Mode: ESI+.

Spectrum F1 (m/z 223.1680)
43.0549 21 C3H7+ (loss of C11H16O2)
55.0543 26 C4H7+ (loss of C10H16O2)
57.0698 34 C4H9+ (loss of C10H14O2)
67.0548 35 C5H7+ (loss of C9H16O2)
79.0536 50 C6H7+ (loss of C8H16O2)
81.0700 27 C6H9+ (loss of C8H14O2)
91.0535 26 C7H7+ (loss of C7H16O2)
93.0698 100 C7H9+ (loss of C7H14O2)
95.0845 19 C7H11+ (loss of C7H12O2)
107.0849 67 C8H11+ (loss of C6H12O2)
121.1002 46 C9H13+ (loss of C5H10O2)
135.0783 17
145.1004 19 C11H13+ (loss of C3H10O2)
163.1462 34
Which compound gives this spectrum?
Ion formula C14H23O2+; adduct and structure open. (p = 1.00).

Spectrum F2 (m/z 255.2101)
57.0700 37 C4H9+ (loss of C15H18)
79.0533 19 C6H7+ (loss of C13H20)
81.0705 56 C6H9+ (loss of C13H18)
95.0852 35 C7H11+ (loss of C12H16)
105.0709 42
109.1008 37 C8H13+ (loss of C11H14)
121.0646 18
147.1158 27 C11H15+ (loss of C8H12)
159.1169 90 C12H15+ (loss of C7H12)
173.1325 36 C13H17+ (loss of C6H10)
175.1452 19
199.1476 58 C15H19+ (loss of C4H8)
240.0883 68
255.2099 100 C19H27+ precursor
What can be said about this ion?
Ion formula C19H27+; adduct and structure open. (p = 0.97).

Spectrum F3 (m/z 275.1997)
43.0185 64 C2H3O+
91.0552 21
103.0540 100 C8H7+ (loss of C10H20O2)
107.0848 44 C8H11+ (loss of C10H16O2)
111.0796 26 C7H11O+ (loss of C11H16O)
117.0698 41 C9H9+ (loss of C9H18O2)
119.0863 30
121.1017 36 C9H13+ (loss of C9H14O2)
131.0846 32 C10H11+ (loss of C8H16O2)
135.0806 23 C9H11O+ (loss of C9H16O)
157.1009 34 C12H13+ (loss of C6H14O2)
159.1160 31 C12H15+ (loss of C6H12O2)
173.1314 40 C13H17+ (loss of C5H10O2)
206.0947 19
Annotation?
Ion formula C18H27O2+; adduct and structure open. (p = 0.96).

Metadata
Species: Homo sapiens
Mass spectrometer: 6545 Q-TOF LC/MS
Study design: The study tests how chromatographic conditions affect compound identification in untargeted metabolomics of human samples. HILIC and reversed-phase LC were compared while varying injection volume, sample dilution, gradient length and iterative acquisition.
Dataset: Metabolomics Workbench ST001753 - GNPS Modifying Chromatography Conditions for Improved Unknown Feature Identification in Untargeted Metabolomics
